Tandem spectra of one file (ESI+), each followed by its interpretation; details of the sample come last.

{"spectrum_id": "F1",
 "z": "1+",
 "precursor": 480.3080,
 "data": {"55.0539": [11, "C4H7+"], "57.0332": [6, "C3H5O+"], "57.0695": [6, "C4H9+"], "62.0596": [7, "C2H8NO+"], "67.0537": [9, "C5H7+"], "69.0693": [17, "C5H9+"], "81.0699": [10, "C6H9+"], "83.0855": [10, "C6H11+"], "86.0964": [22, "C5H12N+"], "93.0699": [6, "C7H9+"], "95.0855": [11, "C7H11+"], "97.1012": [7, "C7H13+"], "104.1069": [24, "C5H14NO+"], "109.1012": [6, "C8H13+"], "124.9998": [15, "C2H6O4P+"], "184.0733": [11, "C5H15NO4P+"], "308.2946": [5, "C20H38NO+"], "339.2890": [100, "C21H39O3+"]}}
Composition C23H47NO7P+; not identified further. Likely class: Glycerophospholipids. Confidence 1.00. Retention 3.4 min.

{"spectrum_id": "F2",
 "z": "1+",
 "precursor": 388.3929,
 "data": {"57.0701": 1, "58.0654": [39, "C3H8N+"], "65.0387": 2, "91.0542": [100, "C7H7+"], "296.3309": [25, "C20H42N+ loss of C7H8"], "388.3932": [96, "C27H50N+ precursor"]}}
Composition C27H50N+; not identified further. Likely class: Benzene and substituted derivatives. Confidence 1.00. Retention 3.1 min.

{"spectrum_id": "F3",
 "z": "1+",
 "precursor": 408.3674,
 "data": {"57.0338": [100, "C3H5O+"], "57.0701": [67, "C4H9+"], "59.0494": [19, "C3H7O+"], "71.0855": [49, "C5H11+"], "75.0440": [92, "C3H7O2+"], "85.1011": [29, "C6H13+"], "87.0440": [19, "C4H7O2+"], "89.0596": 5, "93.0546": [11, "C3H9O3+"], "101.0596": [6, "C5H9O2+"], "115.0753": [14, "C6H11O2+"], "119.0701": [6, "C5H11O3+"], "131.0703": [31, "C6H11O3+"], "133.0858": 17, "149.0807": [40, "C6H13O4+"], "167.0913": [26, "C6H15O5+"], "299.2942": [10, "C19H39O2+"], "391.3412": [37, "C22H47O5+ loss of NH3"]}}
Likely formula C22H46O5 ([M+NH4]+, ion C22H50NO5+). Likely class: Glycerolipids. Confidence 0.94. Retention 3.2 min.
Structure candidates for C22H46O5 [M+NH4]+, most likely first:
- 3-(3-hexadecoxy-2-hydroxypropoxy)propane-1,2-diol, CCCCCCCCCCCCCCCCOCC(O)COCC(O)CO: 43%
- CC(C)CCCC(C)CCCC(C)CCCOCC(O)COCC(O)CO: 17%
- other: 40%

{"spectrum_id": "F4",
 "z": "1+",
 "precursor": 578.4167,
 "data": {"60.0810": [8, "C3H10N+"], "71.0729": 3, "86.0963": [35, "C5H12N+"], "98.9840": 3, "104.1068": [14, "C5H14NO+"], "124.9997": [25, "C2H6O4P+"], "184.0731": [100, "C5H15NO4P+"], "560.4066": 1, "578.4172": [5, "C30H61NO7P+ precursor"]}}
Lipid: LPC 22:1 (C30H60NO7P, [M+H]+). Retention 3.2 min.

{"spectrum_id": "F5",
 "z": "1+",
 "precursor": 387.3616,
 "data": {"55.0545": [31, "C4H7+"], "67.0543": [19, "C5H7+"], "69.0699": [28, "C5H9+"], "81.0698": [42, "C6H9+"], "83.0854": [30, "C6H11+"], "85.0647": [92, "C5H9O+"], "93.0698": [24, "C7H9+"], "95.0854": [52, "C7H11+"], "105.0698": [19, "C8H9+"], "107.0854": [31, "C8H11+"], "109.1011": [33, "C8H13+"], "119.0854": [21, "C9H11+"], "121.1011": [23, "C9H13+"], "133.1011": [18, "C10H13+"], "147.1167": [17, "C11H15+"], "214.1588": 20, "369.3510": [20, "C27H45+ loss of H2O"], "387.3616": [100, "C27H47O+ precursor"]}}
Composition C27H47O+; not identified further. Likely class: Steroids and steroid derivatives. Confidence 1.00. Retention 3.5 min.
Structure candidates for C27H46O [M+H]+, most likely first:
- Cholestan-3-One, CC(C)CCCC(C)C1CCC2C3CCC4CC(=O)CCC4(C)C3CCC12C: 20%
- CC(C)CCCC(C)C1C(O)CC2C3CC=C4CCCCC4(C)C3CCC21C: 6%
- CCCCCCCCC1CCC2C3CCC4CC(=O)CCC4(C)C3CCC12C: 6%
- CC(C)CCCC(C)C1CCC2C3CCC4CCC(=O)CC4(C)C3CCC12C: 5%
- CCCCCCC(C)C1CCC2C3CCC4CC(=O)CCC4(C)C3CCC12C: 4%
- other: 59%

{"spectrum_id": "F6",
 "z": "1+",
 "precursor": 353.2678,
 "data": {"67.0543": [94, "C5H7+"], "69.0700": [26, "C5H9+"], "79.0542": [51, "C6H7+"], "81.0699": [100, "C6H9+"], "91.0542": [40, "C7H7+"], "93.0698": [74, "C7H9+"], "95.0855": [80, "C7H11+"], "107.0854": [45, "C8H11+"], "109.1011": [27, "C8H13+"], "121.1011": [49, "C9H13+"], "128.0528": 34, "131.0855": [26, "C10H11+"], "135.1167": [36, "C10H15+"], "160.0426": 26, "243.2106": [65, "C18H27+"], "261.2212": [92, "C18H29O+ loss of C3H8O3"], "309.1267": 25, "353.2660": [86, "C21H37O4+ precursor"]}}
[M+H]+ of MG 18:3, C21H36O4; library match, given at the level the spectrum supports. Belongs to monoacylglycerol. Retention 3.1 min.

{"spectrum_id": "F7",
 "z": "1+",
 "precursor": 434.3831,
 "data": {"55.0545": [49, "C4H7+"], "57.0337": [100, "C3H5O+"], "57.0701": [37, "C4H9+"], "59.0493": [24, "C3H7O+"], "67.0543": [15, "C5H7+"], "69.0699": [77, "C5H9+"], "71.0855": [18, "C5H11+"], "75.0440": [99, "C3H7O2+"], "81.0698": [21, "C6H9+"], "83.0854": [53, "C6H11+"], "87.0440": [19, "C4H7O2+"], "95.0854": [25, "C7H11+"], "97.1011": [58, "C7H13+"], "111.1167": [25, "C8H15+"], "131.0702": [40, "C6H11O3+"], "149.0807": [37, "C6H13O4+"], "167.0912": [60, "C6H15O5+"], "417.3567": [25, "C24H49O5+ loss of NH3"]}}
Likely formula C24H48O5 ([M+NH4]+, ion C24H52NO5+). Likely class: Glycerolipids. Confidence 0.96. Retention 3.2 min.
Structure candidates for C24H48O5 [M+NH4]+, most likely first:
- CCCCCCCCC=CCCCCCCCCOCC(O)COCC(O)CO: 26%
- other: 74%

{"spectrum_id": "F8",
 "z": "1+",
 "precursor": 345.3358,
 "data": {"55.0546": [3, "C4H7+"], "56.0497": 3, "57.0338": [100, "C3H5O+"], "57.0702": [61, "C4H9+"], "67.0543": [3, "C5H7+"], "69.0700": [5, "C5H9+"], "71.0856": [41, "C5H11+"], "75.0441": [75, "C3H7O2+"], "79.0542": 2, "81.0699": [4, "C6H9+"], "83.0855": [4, "C6H11+"], "85.1011": [23, "C6H13+"], "91.0543": 3, "93.0546": [54, "C3H9O3+"], "95.0855": [4, "C7H11+"], "97.1010": [4, "C7H13+"], "98.0601": 3, "105.0698": 2}}
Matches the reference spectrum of MG O-18:0: C21H44O3, ion [M+H]+. Belongs to ether monoacylglycerol. Retention 3.4 min.

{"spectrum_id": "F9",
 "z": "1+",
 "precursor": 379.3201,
 "data": {"55.0545": [41, "C4H7+"], "67.0543": [80, "C5H7+"], "69.0699": [50, "C5H9+"], "79.0542": [33, "C6H7+"], "81.0698": [100, "C6H9+"], "83.0855": [28, "C6H11+"], "91.0542": 28, "93.0698": [45, "C7H9+"], "95.0855": [96, "C7H11+"], "97.1011": [22, "C7H13+"], "105.0698": [41, "C8H9+"], "107.0855": [27, "C8H11+"], "109.1011": [49, "C8H13+"], "121.1010": [34, "C9H13+"], "133.1012": 23, "287.2733": [26, "C21H35+ loss of C3H8O3"], "305.2836": [37, "C21H37O+ loss of C3H6O2"], "379.3202": [58, "C24H43O3+ precursor"]}}
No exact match. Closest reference: MG 16:1 ([M+H-H2O]+ 311.2581), shifted by +68.0626 (+C5H8). That gives C24H43O3+. The link is tentative. Retention 3.3 min.

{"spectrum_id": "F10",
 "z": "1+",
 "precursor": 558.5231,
 "data": {"55.0545": 1, "58.0654": [41, "C3H8N+"], "65.0387": 3, "69.0699": 1, "84.0807": 2, "91.0541": [100, "C7H7+"], "140.0681": 2, "210.2216": 3, "238.2527": [8, "C16H32N+"], "240.2683": 2, "330.3148": 2, "466.4613": [11, "C30H60NO2+ loss of C7H8"], "558.5236": [77, "C37H68NO2+ precursor"]}}
Ion formula probably C37H68NO2+. Confidence 0.76. Retention 3.3 min.

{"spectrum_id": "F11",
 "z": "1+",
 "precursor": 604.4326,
 "data": {"60.0810": [8, "C3H10N+"], "71.0730": 4, "86.0964": [36, "C5H12N+"], "98.9841": 3, "104.1069": [15, "C5H14NO+"], "124.9998": [24, "C2H6O4P+"], "184.0732": [100, "C5H15NO4P+"], "604.4341": [4, "C32H63NO7P+ precursor"]}}
[M+H]+ of LPC 24:2, C32H62NO7P (rule-based lipid annotation). Retention 3.2 min.

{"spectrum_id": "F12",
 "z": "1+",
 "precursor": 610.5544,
 "data": {"55.0545": 2, "58.0654": [39, "C3H8N+"], "65.0387": [4, "C5H5+"], "67.0542": 1, "69.0699": 2, "81.0699": 2, "83.0854": 1, "84.0807": 2, "91.0542": [100, "C7H7+"], "95.0855": 1, "117.0696": 1, "238.2527": [10, "C16H32N+"], "240.2685": [6, "C16H34N+"], "330.3158": 2, "518.4927": [7, "C34H64NO2+ loss of C7H8"], "610.5546": [46, "C41H72NO2+ precursor"]}}
Ion formula probably C41H72NO2+. Confidence 0.56. Retention 3.4 min.

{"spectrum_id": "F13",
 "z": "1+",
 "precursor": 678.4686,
 "data": {"60.0810": [7, "C3H10N+"], "71.0729": 4, "86.0963": [34, "C5H12N+"], "98.9841": 4, "104.1069": 2, "124.9997": [23, "C2H6O4P+"], "184.0732": [100, "C5H15NO4P+"], "678.4693": [2, "C35H69NO9P+ precursor"]}}
Composition C35H69NO9P+; not identified further. Likely class: Glycerophospholipids. Confidence 0.98. Retention 3.3 min.

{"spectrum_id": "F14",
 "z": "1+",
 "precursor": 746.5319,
 "data": {"60.0810": [7, "C3H10N+"], "71.0729": 4, "86.0963": [36, "C5H12N+"], "98.9840": [4, "H4O4P+"], "104.1069": 3, "124.9997": [25, "C2H6O4P+"], "184.0731": [100, "C5H15NO4P+"], "185.0767": 1}}
Lipid PC 32:2;O (C40H76NO9P, [M+H]+); chains and positions are not fixed. Confidence 0.97. Retention 3.3 min.

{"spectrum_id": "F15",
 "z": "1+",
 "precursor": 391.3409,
 "data": {"57.0337": [100, "C3H5O+"], "57.0701": [70, "C4H9+"], "59.0494": [20, "C3H7O+"], "69.0699": [4, "C5H9+"], "71.0855": [50, "C5H11+"], "75.0440": [89, "C3H7O2+"], "85.1011": [27, "C6H13+"], "87.0440": [15, "C4H7O2+"], "89.0596": 5, "93.0546": [10, "C3H9O3+"], "101.0596": [6, "C5H9O2+"], "115.0752": [10, "C6H11O2+"], "119.0702": [5, "C5H11O3+"], "131.0702": [24, "C6H11O3+"], "133.0858": 11, "149.0231": 4, "149.0807": [22, "C6H13O4+"], "167.0912": [12, "C6H15O5+"]}}
Composition C22H47O5+; not identified further. Likely class: Glycerolipids. Confidence 0.98. Retention 3.2 min.

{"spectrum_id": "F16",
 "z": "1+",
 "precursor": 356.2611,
 "data": {"55.0545": [13, "C4H7+"], "58.9952": [14, "C2H3S+"], "67.0543": [23, "C5H7+"], "69.0699": [13, "C5H9+"], "76.0215": [9, "C2H6NS+"], "79.0542": [8, "C6H7+"], "81.0698": [24, "C6H9+"], "83.0854": [9, "C6H11+"], "87.0262": [9, "C4H7S+"], "93.0698": [7, "C7H9+"], "95.0854": [23, "C7H11+"], "97.1011": [5, "C7H13+"], "107.0854": [4, "C8H11+"], "109.1010": [9, "C8H13+"], "121.1011": [5, "C9H13+"], "252.2682": [11, "C17H34N+"], "310.2557": [6, "C19H36NS+ loss of CH2O2"], "356.2608": [100, "C20H38NO2S+ precursor"]}}
Ion formula probably C20H38NO2S+. Confidence 0.67. Retention 3.1 min.
Structure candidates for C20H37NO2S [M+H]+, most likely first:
- CCCCCCCCC=CCCCCCCC1NC(C(=O)O)CS1 (in silico): 20%
- other: 80%

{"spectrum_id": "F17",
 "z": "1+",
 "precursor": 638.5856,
 "data": {"55.0545": 2, "58.0654": [42, "C3H8N+"], "65.0387": [5, "C5H5+"], "67.0543": 1, "69.0699": 3, "81.0699": 1, "83.0855": 1, "84.0807": 2, "91.0542": [100, "C7H7+"], "95.0854": 1, "117.0699": 1, "184.0734": 2, "238.2528": [10, "C16H32N+"], "240.2684": [6, "C16H34N+"], "330.3146": 2, "546.5239": [8, "C36H68NO2+ loss of C7H8"], "638.5856": [46, "C43H76NO2+ precursor"]}}
Ion formula probably C43H76NO2+. Confidence 0.68. Retention 3.5 min.

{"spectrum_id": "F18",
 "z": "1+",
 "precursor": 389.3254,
 "data": {"55.0545": [55, "C4H7+"], "57.0337": [100, "C3H5O+"], "57.0701": [27, "C4H9+"], "59.0493": [19, "C3H7O+"], "67.0543": [17, "C5H7+"], "69.0699": [81, "C5H9+"], "71.0855": [15, "C5H11+"], "75.0440": [92, "C3H7O2+"], "81.0698": [24, "C6H9+"], "83.0854": [59, "C6H11+"], "87.0440": [18, "C4H7O2+"], "91.0541": [14, "C7H7+"], "95.0854": [22, "C7H11+"], "97.1011": [57, "C7H13+"], "111.1167": [21, "C8H15+"], "131.0701": [26, "C6H11O3+"], "149.0807": [25, "C6H13O4+"], "167.0912": [26, "C6H15O5+"]}}
Ion formula probably C22H45O5+. Confidence 0.89. Retention 3.1 min.

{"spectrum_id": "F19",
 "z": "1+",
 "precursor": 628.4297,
 "data": {"55.0546": [5, "C4H7+"], "57.0701": 4, "60.0810": [6, "C3H10N+"], "67.0543": 4, "69.0700": [5, "C5H9+"], "71.0730": 4, "81.0698": [5, "C6H9+"], "83.0855": 4, "86.0964": [23, "C5H12N+"], "91.0539": 2, "93.0699": 2, "95.0856": 4, "97.1011": 2, "104.1070": [100, "C5H14NO+"], "146.9816": [15, "C2H5NaO4P+"], "423.3848": 3, "569.3575": [26, "C29H55NaO7P+ loss of C3H9N"], "628.4311": [17, "C32H64NNaO7P+ precursor"]}}
Lipid LPC 24:1 (C32H64NO7P, [M+Na]+); chains and positions are not fixed. Confidence 0.94. Retention 3.4 min.

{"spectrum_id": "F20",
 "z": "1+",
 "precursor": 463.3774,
 "data": {"55.0546": [23, "C4H7+"], "57.0702": [29, "C4H9+"], "69.0700": [38, "C5H9+"], "71.0856": [16, "C5H11+"], "81.0699": [16, "C6H9+"], "83.0855": [21, "C6H11+"], "97.1012": [14, "C7H13+"], "137.0597": [32, "C8H9O2+"], "139.0753": [39, "C8H11O2+"], "151.0754": [18, "C9H11O2+"], "167.0703": [14, "C9H11O3+"], "177.0909": [100, "C11H13O2+"], "179.0702": [18, "C10H11O3+"], "399.3618": [15, "C28H47O+ loss of CH2O2 + H2O"], "403.3569": [21, "C27H47O2+ loss of C2H4O2"], "427.3565": [19, "C29H47O2+ loss of 2 H2O"], "445.3674": [68, "C29H49O3+ loss of H2O"], "463.3788": [15, "C29H51O4+ precursor"]}}
Composition C29H51O4+; not identified further. Confidence 0.99. Retention 3.4 min.

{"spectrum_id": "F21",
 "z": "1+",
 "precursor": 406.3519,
 "data": {"55.0545": [59, "C4H7+"], "57.0338": [100, "C3H5O+"], "57.0702": [34, "C4H9+"], "59.0494": [24, "C3H7O+"], "67.0543": [20, "C5H7+"], "69.0699": [78, "C5H9+"], "75.0441": [95, "C3H7O2+"], "81.0698": [25, "C6H9+"], "83.0855": [62, "C6H11+"], "95.0854": [30, "C7H11+"], "97.1011": [61, "C7H13+"], "111.1167": [23, "C8H15+"], "112.9997": 25, "131.0702": [36, "C6H11O3+"], "149.0809": [38, "C6H13O4+"], "167.0912": [62, "C6H15O5+"], "169.0257": 21, "389.3258": [29, "C22H45O5+ loss of NH3"]}}
Ion formula probably C22H48NO5+. Confidence 0.80. Retention 3.1 min.

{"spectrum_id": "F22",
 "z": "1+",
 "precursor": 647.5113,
 "data": {"60.0810": [6, "C3H10N+"], "71.0729": 3, "86.0963": [33, "C5H12N+"], "98.9841": 3, "104.1069": 3, "124.9997": [23, "C2H6O4P+"], "184.0732": [100, "C5H15NO4P+"]}}
[M+H]+ of SM 30:1;O2, C35H71N2O6P (rule-based lipid annotation). Retention 3.4 min.

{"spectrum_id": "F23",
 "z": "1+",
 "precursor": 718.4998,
 "data": {"60.0810": [7, "C3H10N+"], "71.0730": 4, "86.0963": [34, "C5H12N+"], "98.9841": 4, "104.1069": 3, "124.9997": [24, "C2H6O4P+"], "184.0732": [100, "C5H15NO4P+"], "700.4890": 1}}
Formula only (level 4): C38H72NO9P, [M+H]+. Retention 3.3 min.

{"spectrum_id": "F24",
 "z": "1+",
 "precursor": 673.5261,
 "data": {"60.0810": [6, "C3H10N+"], "71.0729": 3, "86.0964": [30, "C5H12N+"], "98.9841": 3, "104.1069": 3, "124.9997": [22, "C2H6O4P+"], "184.0732": [100, "C5H15NO4P+"]}}
sphingomyelin; SM 32:2;O2; C37H73N2O6P; [M+H]+. Retention 3.4 min.

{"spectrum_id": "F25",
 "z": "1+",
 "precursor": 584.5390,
 "data": {"55.0546": 2, "58.0654": [40, "C3H8N+"], "65.0388": 4, "69.0700": 2, "84.0807": 2, "91.0542": [100, "C7H7+"], "104.1069": 1, "210.2217": 4, "212.2374": 2, "238.2529": [6, "C16H32N+"], "240.2686": 2, "286.1313": 2, "299.1389": 6, "330.3148": 1, "492.4771": [10, "C32H62NO2+ loss of C7H8"], "584.5397": [60, "C39H70NO2+ precursor"]}}
Ion formula probably C39H70NO2+. Confidence 0.74. Retention 3.4 min.

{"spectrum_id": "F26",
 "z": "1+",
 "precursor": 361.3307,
 "data": {"57.0338": [13, "C3H5O+"], "57.0702": [19, "C4H9+"], "58.0654": 44, "59.0687": 6, "67.0543": [7, "C5H7+"], "69.0700": [6, "C5H9+"], "71.0855": [13, "C5H11+"], "75.0441": [5, "C3H7O2+"], "81.0699": [8, "C6H9+"], "85.1011": [7, "C6H13+"], "89.0597": 7, "91.0542": [100, "C7H7+"], "92.0575": 36, "101.0597": [11, "C5H9O2+"], "119.0703": [6, "C5H11O3+"], "137.0809": [7, "C5H13O4+"], "268.2998": 8, "269.3032": 22}}
Composition C21H45O4+; not identified further. This ion alone may not settle the call. Confidence 0.94. Retention 3.3 min.

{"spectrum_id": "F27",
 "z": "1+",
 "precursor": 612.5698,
 "data": {"55.0545": 2, "58.0654": [44, "C3H8N+"], "65.0387": 4, "69.0699": 2, "83.0854": 1, "84.0807": 2, "91.0541": [100, "C7H7+"], "238.2527": [11, "C16H32N+"], "240.2683": [5, "C16H34N+"], "330.3151": 3, "520.5082": [9, "C34H66NO2+ loss of C7H8"], "612.5699": [43, "C41H74NO2+ precursor"]}}
Level 4: C41H74NO2+. Retention 3.4 min.

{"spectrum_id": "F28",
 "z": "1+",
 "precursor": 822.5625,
 "data": {"60.0810": [6, "C3H10N+"], "71.0729": 5, "86.0963": [34, "C5H12N+"], "98.9840": [5, "H4O4P+"], "104.1068": 3, "124.9997": [24, "C2H6O4P+"], "184.0732": [100, "C5H15NO4P+"]}}
Likely formula C46H80NO9P ([M+H]+, ion C46H81NO9P+). Likely class: Glycerophospholipids. Confidence 0.91. Retention 3.5 min.

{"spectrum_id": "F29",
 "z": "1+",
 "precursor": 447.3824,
 "data": {"55.0545": [59, "C4H7+"], "57.0702": [100, "C4H9+"], "67.0544": [39, "C5H7+"], "69.0699": [98, "C5H9+"], "71.0856": [54, "C5H11+"], "81.0699": [58, "C6H9+"], "83.0855": [68, "C6H11+"], "95.0854": [92, "C7H11+"], "97.1012": [38, "C7H13+"], "109.1012": [39, "C8H13+"], "123.0805": [66, "C8H11O+"], "134.9816": 39, "135.0806": [44, "C9H11O+"], "151.0754": [58, "C9H11O2+"], "165.0909": [57, "C10H13O2+"], "401.3778": [60, "C28H49O+ loss of CH2O2"], "429.3722": [82, "C29H49O2+ loss of H2O"], "447.3846": [87, "C29H51O3+ precursor"]}}
Composition C29H51O3+; not identified further. Confidence 1.00. Retention 3.4 min.

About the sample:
Organism: Mus musculus
MS platform: Q Exactive
Preparation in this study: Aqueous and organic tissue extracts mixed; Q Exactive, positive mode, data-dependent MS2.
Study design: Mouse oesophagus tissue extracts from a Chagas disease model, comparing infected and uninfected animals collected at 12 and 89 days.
Sample metadata: material: oesophagus tissue; extract: aqueous and organic extracts mixed; method: Q Exactive, positive mode, ddMS2
Title: Mice GIMap Oesophagus Positive
